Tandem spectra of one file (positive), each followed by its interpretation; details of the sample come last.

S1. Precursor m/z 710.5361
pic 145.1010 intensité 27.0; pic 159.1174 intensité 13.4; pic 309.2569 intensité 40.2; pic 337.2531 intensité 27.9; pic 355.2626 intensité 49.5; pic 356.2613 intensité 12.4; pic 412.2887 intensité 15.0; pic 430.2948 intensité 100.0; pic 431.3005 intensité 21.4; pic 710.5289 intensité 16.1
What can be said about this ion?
Ion C44H72NO6+, likely [M+H]+ of C44H71NO6; structure open. Likely class: Steroids and steroid derivatives. (p = 0.90). RT 7.6 min.
Structure candidates for C44H71NO6 [M+H]+, most likely first: CCCCCC=CCC=CCCCCCCCC(=O)OC1CCC2(C)C(CCC3C2CC(=O)C2(C)C(C(C)CCC(=O)NCC(=O)O)CCC32)C1 (in silico) 16% | something else 84%
Assigned peaks: 145.1010 = C11H13+ | 159.1174 = C12H15+ | 309.2569 = C23H33+ | 337.2531 = C24H33O+ | 355.2626 = C24H35O2+ | 430.2948 = C26H40NO4+ | 710.5289 = precursor

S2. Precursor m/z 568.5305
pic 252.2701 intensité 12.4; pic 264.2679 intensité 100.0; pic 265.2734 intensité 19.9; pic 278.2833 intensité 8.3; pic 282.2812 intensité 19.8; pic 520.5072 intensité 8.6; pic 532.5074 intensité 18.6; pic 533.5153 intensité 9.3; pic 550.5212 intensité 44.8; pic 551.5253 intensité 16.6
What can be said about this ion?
Ion C35H70NO4+, likely [M+H]+ of C35H69NO4; structure open. Likely class: Sphingolipids. (p = 0.98). RT 8.2 min.
Assigned peaks: 264.2679 = C18H34N+ | 278.2833 = C19H36N+ | 520.5072 = C34H66NO2+ (CH4O2 lost) | 532.5074 = C35H66NO2+ (2 H2O lost) | 550.5212 = C35H68NO3+ (H2O lost)

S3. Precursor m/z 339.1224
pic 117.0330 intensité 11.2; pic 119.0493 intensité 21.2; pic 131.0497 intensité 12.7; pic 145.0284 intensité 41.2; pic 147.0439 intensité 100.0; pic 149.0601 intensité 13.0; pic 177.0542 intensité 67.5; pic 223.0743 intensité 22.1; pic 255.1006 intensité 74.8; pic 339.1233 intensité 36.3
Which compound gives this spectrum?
Demethoxycurcumin, C20H18O5, [M+H]+, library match (level 2). SMILES COc1cc(C=CC(=O)CC(=O)C=Cc2ccc(O)cc2)ccc1O. (Phenylpropanoids and polyketides > Diarylheptanoids). RT 4.1 min.
Assigned peaks: 117.0330 = C8H5O+ | 119.0493 = C8H7O+ (piece *C=Cc1ccc(O)cc1) | 131.0497 = C9H7O+ | 145.0284 = C9H5O2+ (C11H14O3 lost) | 147.0439 = C9H7O2+ coumaroyl acylium | 149.0601 = C9H9O2+ (C11H10O3 lost) | 177.0542 = C10H9O3+ feruloyl acylium | 255.1006 = C16H15O3+ (C4H4O2 lost) | 339.1233 = precursor

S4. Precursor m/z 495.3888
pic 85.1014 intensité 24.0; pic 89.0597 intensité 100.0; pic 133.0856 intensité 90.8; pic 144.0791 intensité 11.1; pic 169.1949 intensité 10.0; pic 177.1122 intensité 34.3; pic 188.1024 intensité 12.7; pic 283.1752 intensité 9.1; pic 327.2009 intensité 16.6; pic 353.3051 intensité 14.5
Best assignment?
Ion C26H55O8+, likely [M+H]+ of C26H54O8; structure open. Likely class: Organooxygen compounds. (p = 0.95). RT 4.7 min.
Structure candidates for C26H54O8 [M+H]+, most likely first: Dodecylheptaglycol, CCCCCCCCCCCCOCCOCCOCCOCCOCCOCCOCCO 49% | something else 51%
Assigned peaks: 85.1014 = C6H13+ | 89.0597 = C4H9O2+ | 133.0856 = C6H13O3+ | 169.1949 = C12H25+ | 177.1122 = C8H17O4+ | 283.1752 = C12H27O7+ | 327.2009 = C14H31O8+ (C12H24 lost)

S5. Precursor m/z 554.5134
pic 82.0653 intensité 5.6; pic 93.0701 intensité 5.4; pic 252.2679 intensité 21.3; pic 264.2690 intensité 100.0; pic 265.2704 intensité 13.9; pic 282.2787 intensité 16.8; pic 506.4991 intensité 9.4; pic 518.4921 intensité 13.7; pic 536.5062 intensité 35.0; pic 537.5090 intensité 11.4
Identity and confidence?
Ion C34H68NO4+, likely [M+H]+ of C34H67NO4; structure open. (p = 0.95). RT 8.0 min.
Assigned peaks: 82.0653 = C5H8N+ | 93.0701 = C7H9+ | 252.2679 = C17H34N+ | 264.2690 = C18H34N+ | 282.2787 = C18H36NO+ | 518.4921 = C34H64NO2+ (2 H2O lost)

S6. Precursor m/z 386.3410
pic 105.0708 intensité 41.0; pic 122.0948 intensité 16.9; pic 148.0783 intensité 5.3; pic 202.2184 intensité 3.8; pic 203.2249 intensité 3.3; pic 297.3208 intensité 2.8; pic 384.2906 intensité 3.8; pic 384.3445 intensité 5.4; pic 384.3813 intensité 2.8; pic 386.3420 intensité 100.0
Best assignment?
Composition C26H44NO+; not identified further. (p = 0.98). RT 7.1 min.
Assigned peaks: 105.0708 = C8H9+ | 386.3420 = precursor

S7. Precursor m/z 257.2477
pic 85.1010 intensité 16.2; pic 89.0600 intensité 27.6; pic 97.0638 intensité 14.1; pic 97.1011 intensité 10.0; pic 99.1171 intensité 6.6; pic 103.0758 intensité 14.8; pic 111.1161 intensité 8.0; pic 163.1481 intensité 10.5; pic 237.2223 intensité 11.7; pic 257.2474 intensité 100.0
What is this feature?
Composition C16H33O2+; not identified further. Likely class: Fatty Acyls. (p = 0.99). RT 6.6 min.
Structure candidates for C16H32O2 [M+H]+, most likely first: Methyl pentadecanoate, CCCCCCCCCCCCCCC(=O)OC 34% | Palmitic acid, CCCCCCCCCCCCCCCC(=O)O 6% | Ethyl myristate, CCCCCCCCCCCCCC(=O)OCC 4% | something else 56%
Assigned peaks: 85.1010 = C6H13+ (C10H20O2 lost) | 97.0638 = C6H9O+ (C10H24O lost) | 97.1011 = C7H13+ (C9H20O2 lost) | 99.1171 = C7H15+ (C9H18O2 lost) | 103.0758 = C5H11O2+ (C11H22 lost) | 111.1161 = C8H15+ (C8H18O2 lost) | 257.2474 = precursor

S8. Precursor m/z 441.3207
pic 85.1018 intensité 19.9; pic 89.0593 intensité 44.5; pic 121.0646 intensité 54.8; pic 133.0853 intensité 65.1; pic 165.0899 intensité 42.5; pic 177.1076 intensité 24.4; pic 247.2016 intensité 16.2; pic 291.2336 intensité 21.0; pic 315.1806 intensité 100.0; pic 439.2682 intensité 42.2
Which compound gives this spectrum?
Ion C25H45O6+, likely [M+H]+ of C25H44O6; structure open. Likely class: Benzene and substituted derivatives. (p = 0.94). RT 4.7 min.
Structure candidates for C25H44O6 [M+H]+, most likely first: CCCCCCC(C)(C)c1ccc(OCCOCCOCCOCCOCCO)cc1 23% | CCCCCCCCCc1ccc(OCCOCCOCCOCCOCCO)cc1 22% | something else 55%
Assigned peaks: 85.1018 = C6H13+ | 121.0646 = C8H9O+ | 315.1806 = C16H27O6+ (C9H18 lost)

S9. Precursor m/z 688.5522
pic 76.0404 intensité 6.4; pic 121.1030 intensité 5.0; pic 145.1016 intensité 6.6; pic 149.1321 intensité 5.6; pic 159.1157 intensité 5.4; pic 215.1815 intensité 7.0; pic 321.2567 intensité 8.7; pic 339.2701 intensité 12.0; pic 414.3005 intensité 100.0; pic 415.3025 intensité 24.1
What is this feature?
Ion C42H74NO6+, likely [M+H]+ of C42H73NO6; structure open. Likely class: Steroids and steroid derivatives. (p = 0.91). RT 8.4 min.
Structure candidates for C42H73NO6 [M+H]+, most likely first: CCCCCCCCCCCCCCCC(=O)OC1CCC2(C)C(CCC3C2CC(O)C2(C)C(C(C)CCC(=O)NCC(=O)O)CCC32)C1 45% | something else 55%
Assigned peaks: 145.1016 = C11H13+ | 149.1321 = C11H17+ | 321.2567 = C24H33+ | 414.3005 = C26H40NO3+

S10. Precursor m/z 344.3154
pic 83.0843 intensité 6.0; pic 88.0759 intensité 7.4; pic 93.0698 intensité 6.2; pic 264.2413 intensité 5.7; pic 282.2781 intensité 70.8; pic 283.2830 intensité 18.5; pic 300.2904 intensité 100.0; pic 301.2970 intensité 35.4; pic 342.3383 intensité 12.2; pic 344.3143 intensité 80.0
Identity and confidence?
Composition C20H42NO3+; not identified further. (p = 1.00). RT 5.4 min.
Structure candidates for C20H41NO3 [M+H]+, most likely first: 4-(hydroxymethyl)-2-methyl-6-tetradecyl-1,3-oxazinan-5-ol, CCCCCCCCCCCCCCC1OC(C)NC(CO)C1O 10% | something else 90%
Assigned peaks: 88.0759 = C4H10NO+ | 93.0698 = C7H9+ | 282.2781 = C18H36NO+ (C2H6O2 lost) | 300.2904 = C18H38NO2+ (C2H4O lost) | 344.3143 = precursor

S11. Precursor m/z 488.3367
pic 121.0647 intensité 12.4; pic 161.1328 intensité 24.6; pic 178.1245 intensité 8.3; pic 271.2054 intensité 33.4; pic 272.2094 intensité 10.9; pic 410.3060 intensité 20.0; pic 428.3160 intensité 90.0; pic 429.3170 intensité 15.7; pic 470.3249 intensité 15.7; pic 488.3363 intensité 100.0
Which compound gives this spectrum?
Composition C29H46NO5+; not identified further. Likely class: Steroids and steroid derivatives. (p = 1.00). RT 3.3 min.
Assigned peaks: 121.0647 = C8H9O+ | 161.1328 = C12H17+ | 271.2054 = C19H27O+ | 410.3060 = C27H40NO2+ (C2H6O3 lost) | 428.3160 = C27H42NO3+ (C2H4O2 lost) | 470.3249 = C29H44NO4+ (H2O lost) | 488.3363 = precursor

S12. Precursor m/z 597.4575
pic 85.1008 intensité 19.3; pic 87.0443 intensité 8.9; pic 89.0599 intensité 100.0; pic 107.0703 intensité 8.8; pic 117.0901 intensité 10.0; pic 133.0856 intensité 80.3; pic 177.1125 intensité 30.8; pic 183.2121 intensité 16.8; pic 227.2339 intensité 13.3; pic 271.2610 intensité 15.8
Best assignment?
Ion C31H65O10+, likely [M+H]+ of C31H64O10; structure open. Likely class: Organooxygen compounds. (p = 0.97). RT 5.0 min.
Structure candidates for C31H64O10 [M+H]+, most likely first: CCCCCCCCCCCCCOCCOCCOCCOCCOCCOCCOCCOCCOCCO 23% | CC(C)CCCCCCCCCCOCCOCCOCCOCCOCCOCCOCCOCCOCCO 4% | CCCCCCCCCCC(C)COCCOCCOCCOCCOCCOCCOCCOCCOCCO 3% | something else 70%
Assigned peaks: 85.1008 = C6H13+ | 87.0443 = C4H7O2+ | 89.0599 = C4H9O2+ | 107.0703 = C4H11O3+ | 117.0901 = C6H13O2+ | 133.0856 = C6H13O3+ | 177.1125 = C8H17O4+

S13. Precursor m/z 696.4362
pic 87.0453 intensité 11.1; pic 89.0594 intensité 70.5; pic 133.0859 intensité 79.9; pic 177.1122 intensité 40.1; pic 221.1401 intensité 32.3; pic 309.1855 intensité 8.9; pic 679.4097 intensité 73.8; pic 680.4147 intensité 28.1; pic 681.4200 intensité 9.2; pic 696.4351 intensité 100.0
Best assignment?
Composition C30H66NO16+; not identified further. Likely class: Organooxygen compounds. (p = 0.99). RT 2.4 min.
Assigned peaks: 89.0594 = C4H9O2+ | 133.0859 = C6H13O3+ | 177.1122 = C8H17O4+ | 221.1401 = C13H19NO2+• | 309.1855 = C21H25O2+ | 679.4097 = C30H63O16+ (NH3 lost) | 696.4351 = precursor

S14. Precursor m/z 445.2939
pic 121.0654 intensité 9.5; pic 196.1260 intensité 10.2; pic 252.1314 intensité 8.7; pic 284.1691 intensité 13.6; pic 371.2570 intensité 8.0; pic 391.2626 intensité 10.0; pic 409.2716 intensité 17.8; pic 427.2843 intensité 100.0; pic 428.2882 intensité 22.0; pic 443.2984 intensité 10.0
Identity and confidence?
Composition C27H41O5+; not identified further. (p = 0.93). RT 3.6 min.
Assigned peaks: 121.0654 = C8H9O+ | 371.2570 = C24H35O3+ (C3H6O2 lost) | 391.2626 = C27H35O2+ (3 H2O lost) | 427.2843 = C27H39O4+ (H2O lost)

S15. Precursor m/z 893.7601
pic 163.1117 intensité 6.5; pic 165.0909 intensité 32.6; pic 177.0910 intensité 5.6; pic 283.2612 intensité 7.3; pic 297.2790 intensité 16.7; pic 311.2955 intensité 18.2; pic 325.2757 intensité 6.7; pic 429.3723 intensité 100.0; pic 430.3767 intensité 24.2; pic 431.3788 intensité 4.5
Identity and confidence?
Composition C58H101O6+; not identified further. (p = 0.97). RT 8.2 min.
Assigned peaks: 163.1117 = C11H15O+ | 165.0909 = C10H13O2+ | 177.0910 = C11H13O2+ | 297.2790 = C19H37O2+ | 311.2955 = C20H39O2+ | 429.3723 = C29H49O2+

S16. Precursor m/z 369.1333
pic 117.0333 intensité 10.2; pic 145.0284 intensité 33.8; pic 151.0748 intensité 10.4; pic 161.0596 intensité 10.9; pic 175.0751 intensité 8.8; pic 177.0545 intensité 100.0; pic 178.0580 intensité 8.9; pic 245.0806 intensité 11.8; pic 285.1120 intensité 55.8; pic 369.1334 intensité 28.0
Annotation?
Level 2: curcumin | C21H20O6 | [M+H]+ | COc1cc(C=CC(=O)CC(=O)C=Cc2ccc(O)c(OC)c2)ccc1O The spectrum does not separate it from COc1cc(C=CC(=O)C=C(O)C=Cc2ccc(O)c(OC)c2)ccc1O. Belongs to Diarylheptanoids. RT 4.1 min.
Assigned peaks: 117.0333 = C8H5O+ | 145.0284 = C9H5O2+ | 151.0748 = C9H11O2+ | 161.0596 = C10H9O2+ | 175.0751 = C11H11O2+ (C10H10O4 lost) | 177.0545 = C10H9O3+ (C11H12O3 lost) | 245.0806 = C14H13O4+ (C7H8O2 lost) | 285.1120 = C17H17O4+ (C4H4O2 lost) | 369.1334 = precursor

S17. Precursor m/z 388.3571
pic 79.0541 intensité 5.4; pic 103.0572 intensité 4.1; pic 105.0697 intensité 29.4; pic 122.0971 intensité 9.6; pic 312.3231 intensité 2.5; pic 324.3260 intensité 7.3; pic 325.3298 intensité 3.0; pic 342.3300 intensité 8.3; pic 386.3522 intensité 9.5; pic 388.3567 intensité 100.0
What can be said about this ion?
Ion C26H46NO+, likely [M+H]+ of C26H45NO; structure open. (p = 0.90). RT 7.7 min.
Assigned peaks: 79.0541 = C6H7+ | 105.0697 = C8H9+ | 122.0971 = C8H12N+ | 324.3260 = C21H42NO+ (C5H4 lost) | 388.3567 = precursor

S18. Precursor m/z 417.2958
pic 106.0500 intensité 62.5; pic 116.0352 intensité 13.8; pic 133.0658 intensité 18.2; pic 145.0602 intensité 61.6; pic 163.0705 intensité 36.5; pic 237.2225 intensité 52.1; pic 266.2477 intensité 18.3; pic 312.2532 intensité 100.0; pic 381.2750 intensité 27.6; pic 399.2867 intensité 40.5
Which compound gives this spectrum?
Ion C21H41N2O6+, likely [M+H]+ of C21H40N2O6; structure open. Likely class: Carboxylic acids and derivatives. (p = 0.94). RT 4.1 min.
Structure candidates for C21H40N2O6 [M+H]+, most likely first: CCCCCCCCCCCCCC(O)CC(=O)NCC(=O)NC(CO)C(=O)O (in silico) 15% | CC(C)CCCCCCCCCCC(O)CC(=O)NCC(=O)NC(CO)C(=O)O (in silico) 6% | something else 79%
Assigned peaks: 106.0500 = C3H8NO3+ | 145.0602 = C5H9N2O3+ | 163.0705 = C5H11N2O4+ | 266.2477 = C17H32NO+ (C4H9NO5 lost) | 312.2532 = C18H34NO3+ (C3H7NO3 lost) | 381.2750 = C21H37N2O4+ (2 H2O lost) | 399.2867 = C21H39N2O5+ (H2O lost)

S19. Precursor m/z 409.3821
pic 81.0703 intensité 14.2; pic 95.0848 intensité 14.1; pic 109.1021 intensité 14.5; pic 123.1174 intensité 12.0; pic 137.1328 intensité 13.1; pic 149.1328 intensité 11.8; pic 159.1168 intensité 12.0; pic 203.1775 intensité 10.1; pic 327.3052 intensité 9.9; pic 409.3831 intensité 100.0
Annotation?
Composition C30H49+; not identified further. (p = 1.00). RT 8.4 min.
Assigned peaks: 81.0703 = C6H9+ | 95.0848 = C7H11+ | 109.1021 = C8H13+ | 123.1174 = C9H15+ | 137.1328 = C10H17+ | 149.1328 = C11H17+ | 159.1168 = C12H15+ | 327.3052 = C24H39+ (C6H10 lost) | 409.3831 = precursor

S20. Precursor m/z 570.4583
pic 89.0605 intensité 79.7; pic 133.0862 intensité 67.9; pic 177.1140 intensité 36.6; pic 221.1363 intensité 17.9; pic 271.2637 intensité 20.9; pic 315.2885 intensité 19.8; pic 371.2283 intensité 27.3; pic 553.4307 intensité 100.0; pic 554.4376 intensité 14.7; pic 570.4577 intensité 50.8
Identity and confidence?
Composition C29H64NO9+; not identified further. Likely class: Organooxygen compounds. (p = 0.97). RT 5.0 min.
Assigned peaks: 89.0605 = C4H9O2+ | 133.0862 = C6H13O3+ | 177.1140 = C11H15NO+• | 271.2637 = C17H35O2+ | 371.2283 = C16H35O9+ (C13H29N lost) | 553.4307 = C29H61O9+ (NH3 lost) | 570.4577 = precursor

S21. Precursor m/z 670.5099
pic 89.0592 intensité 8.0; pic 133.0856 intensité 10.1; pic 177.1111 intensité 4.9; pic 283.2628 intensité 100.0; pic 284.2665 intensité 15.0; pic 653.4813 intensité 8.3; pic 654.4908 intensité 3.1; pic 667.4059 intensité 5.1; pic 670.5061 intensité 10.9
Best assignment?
Ion C34H72NO11+, likely [M+NH4]+ of C34H68O11; structure open. Likely class: Fatty Acyls. (p = 0.97). RT 5.7 min.
Structure candidates for C34H68O11 [M+NH4]+, most likely first: CCCCCCCCCCCCCCCC(=O)OCCOCCOCCOCCOCCOCCOCCOCCOCCO 61% | something else 39%
Assigned peaks: 89.0592 = C4H9O2+ | 133.0856 = C6H13O3+ | 177.1111 = C8H17O4+ | 283.2628 = C18H35O2+ | 653.4813 = C34H69O11+ (NH3 lost) | 670.5061 = precursor

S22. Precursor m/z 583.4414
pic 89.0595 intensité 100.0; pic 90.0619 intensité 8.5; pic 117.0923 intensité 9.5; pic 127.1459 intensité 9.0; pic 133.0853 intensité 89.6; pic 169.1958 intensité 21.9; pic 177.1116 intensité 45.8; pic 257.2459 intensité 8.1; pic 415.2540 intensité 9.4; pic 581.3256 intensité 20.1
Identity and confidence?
Polidocanol, CCCCCCCCCCCCOCCOCCOCCOCCOCCOCCOCCOCCOCCO or a close isomer (C30H62O10, [M+H]+). Likely class: Organooxygen compounds. (p = 0.91). RT 4.6 min.
Structure candidates for C30H62O10 [M+H]+, most likely first: Polidocanol, CCCCCCCCCCCCOCCOCCOCCOCCOCCOCCOCCOCCOCCO 47% | something else 53%
Assigned peaks: 89.0595 = C4H9O2+ | 133.0853 = C6H13O3+ | 169.1958 = C12H25+ | 177.1116 = C8H17O4+ | 415.2540 = C18H39O10+ (C12H24 lost)

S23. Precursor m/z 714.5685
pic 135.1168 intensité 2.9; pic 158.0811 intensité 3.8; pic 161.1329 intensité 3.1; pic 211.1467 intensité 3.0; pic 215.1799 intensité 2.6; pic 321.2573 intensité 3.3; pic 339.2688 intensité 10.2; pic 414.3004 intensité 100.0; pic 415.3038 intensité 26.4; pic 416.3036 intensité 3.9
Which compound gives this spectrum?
Ion C44H76NO6+, likely [M+H]+ of C44H75NO6; structure open. Likely class: Steroids and steroid derivatives. (p = 0.95). RT 8.4 min.
Structure candidates for C44H75NO6 [M+H]+, most likely first: CCCCCCCCC=CCCCCCCCC(=O)OC1CCC2(C)C(CCC3C2CC(O)C2(C)C(C(C)CCC(=O)NCC(=O)O)CCC32)C1 (in silico) 10% | CCCCCCCCC=CCCCCCCCC(=O)OC1CC2C(CCC3CC(O)CCC32C)C2CCC(C(C)CCC(=O)NCC(=O)O)C12C (in silico) 3% | something else 87%
Assigned peaks: 339.2688 = C24H35O+ | 414.3004 = C26H40NO3+

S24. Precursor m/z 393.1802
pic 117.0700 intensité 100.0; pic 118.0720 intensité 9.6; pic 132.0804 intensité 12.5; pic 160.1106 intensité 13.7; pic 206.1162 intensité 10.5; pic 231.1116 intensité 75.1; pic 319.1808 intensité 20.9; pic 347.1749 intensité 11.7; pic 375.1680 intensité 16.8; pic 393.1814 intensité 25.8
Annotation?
Composition C23H25N2O4+; not identified further. Likely class: Carboxylic acids and derivatives. (p = 1.00). RT 3.1 min.
Assigned peaks: 117.0700 = C9H9+ | 132.0804 = C9H10N+ | 319.1808 = C21H23N2O+ (C2H2O3 lost) | 347.1749 = C22H23N2O2+ (CH2O2 lost) | 393.1814 = precursor

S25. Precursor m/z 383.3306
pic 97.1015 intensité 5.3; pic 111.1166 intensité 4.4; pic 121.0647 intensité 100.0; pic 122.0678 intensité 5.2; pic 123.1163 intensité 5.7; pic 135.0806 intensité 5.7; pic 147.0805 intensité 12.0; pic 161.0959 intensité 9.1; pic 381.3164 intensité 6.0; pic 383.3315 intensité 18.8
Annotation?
Composition C27H43O+; not identified further. (p = 0.93). RT 8.2 min.
Assigned peaks: 97.1015 = C7H13+ | 111.1166 = C8H15+ | 121.0647 = C8H9O+ | 123.1163 = C9H15+ | 135.0806 = C9H11O+ | 147.0805 = C10H11O+ | 161.0959 = C11H13O+ | 383.3315 = precursor

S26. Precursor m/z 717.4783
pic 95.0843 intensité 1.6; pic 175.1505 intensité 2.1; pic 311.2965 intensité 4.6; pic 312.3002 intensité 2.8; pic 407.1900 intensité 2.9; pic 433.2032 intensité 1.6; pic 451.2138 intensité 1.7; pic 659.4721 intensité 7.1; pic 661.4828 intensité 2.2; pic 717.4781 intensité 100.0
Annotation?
Unassigned. RT 6.3 min.

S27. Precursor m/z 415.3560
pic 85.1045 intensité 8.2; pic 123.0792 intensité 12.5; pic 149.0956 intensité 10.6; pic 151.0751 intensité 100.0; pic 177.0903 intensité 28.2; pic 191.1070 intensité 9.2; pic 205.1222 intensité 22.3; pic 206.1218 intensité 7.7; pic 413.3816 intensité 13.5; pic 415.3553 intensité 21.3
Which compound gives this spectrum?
Composition C28H47O2+; not identified further. (p = 0.99). RT 8.2 min.
Structure candidates for C28H46O2 [M+H]+, most likely first: CC(C)=CCCC(C)CCCC(C)CCCC1(C)CCc2cc(O)c(C)c(C)c2O1 14% | CC(C)=CCCC(C)CCCC(C)CCCC1(C)CCc2c(C)c(O)cc(C)c2O1 7% | something else 79%
Assigned peaks: 149.0956 = C10H13O+ | 151.0751 = C9H11O2+ | 177.0903 = C11H13O2+ | 191.1070 = C12H15O2+ | 205.1222 = C13H17O2+ | 415.3553 = precursor

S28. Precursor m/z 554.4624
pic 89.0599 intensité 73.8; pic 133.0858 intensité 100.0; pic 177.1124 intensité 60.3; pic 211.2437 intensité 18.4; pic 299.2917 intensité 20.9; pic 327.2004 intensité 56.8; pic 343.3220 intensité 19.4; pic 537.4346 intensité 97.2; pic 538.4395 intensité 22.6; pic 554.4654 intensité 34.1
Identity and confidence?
Composition C29H64NO8+; not identified further. This ion alone may not settle the call. (p = 0.94). RT 5.7 min.
Assigned peaks: 327.2004 = C14H31O8+ | 537.4346 = C29H61O8+ (NH3 lost) | 554.4654 = precursor

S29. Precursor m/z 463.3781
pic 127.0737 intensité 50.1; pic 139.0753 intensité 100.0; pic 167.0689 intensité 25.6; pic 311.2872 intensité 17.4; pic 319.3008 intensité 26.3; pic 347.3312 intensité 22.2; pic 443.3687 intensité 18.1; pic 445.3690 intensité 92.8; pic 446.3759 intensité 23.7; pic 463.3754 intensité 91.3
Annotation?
Composition C29H51O4+; not identified further. (p = 0.93). RT 7.2 min.
Structure candidates for C29H50O4 [M+H]+, most likely first: Alpha-Tocospiro A, CC(=O)C1(O)C(C)=C(C)C(=O)C12CCC(C)(CCCC(C)CCCC(C)CCCC(C)C)O2 14% | (3beta,22R,23R,24S)-3,22,23-Trihydroxystigmastan-6-one, CCC(C(C)C)C(O)C(O)C(C)C1CCC2C3CC(=O)C4CC(O)CCC4(C)C3CCC12C 9% | something else 77%
Assigned peaks: 139.0753 = C8H11O2+ | 347.3312 = C24H43O+ (C5H8O3 lost) | 445.3690 = C29H49O3+ (H2O lost) | 446.3759 = C29H50O3+• | 463.3754 = precursor

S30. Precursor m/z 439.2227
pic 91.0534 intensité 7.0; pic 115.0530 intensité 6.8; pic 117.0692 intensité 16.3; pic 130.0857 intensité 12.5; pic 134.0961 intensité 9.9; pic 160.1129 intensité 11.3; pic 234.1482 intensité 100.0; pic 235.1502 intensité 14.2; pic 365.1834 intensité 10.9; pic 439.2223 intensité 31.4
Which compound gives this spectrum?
[M+H]+, C25H30N2O5, CCOC(=O)C(CCc1ccccc1)NC(C)C(=O)N1Cc2ccccc2CC1C(=O)O, quinapril [level 2]. Belongs to Organic acids and derivatives / Carboxylic acids and derivatives. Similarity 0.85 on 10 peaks. RT 3.2 min.
Assigned peaks: 91.0534 = C7H7+ benzyl/tropylium | 117.0692 = C9H9+ | 130.0857 = C6H12NO2+ | 134.0961 = C9H12N+ | 160.1129 = C11H14N+ | 234.1482 = C14H20NO2+ (piece *C(C)NC(CCc1ccccc1)C(=O)OCC) | 439.2223 = precursor

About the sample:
Sample origin: Homo sapiens
Mass spectrometer: maXis
This injection: material: feces (swab extract); extract: 90% ethanol
Study: AMG 500 09202016
Accession: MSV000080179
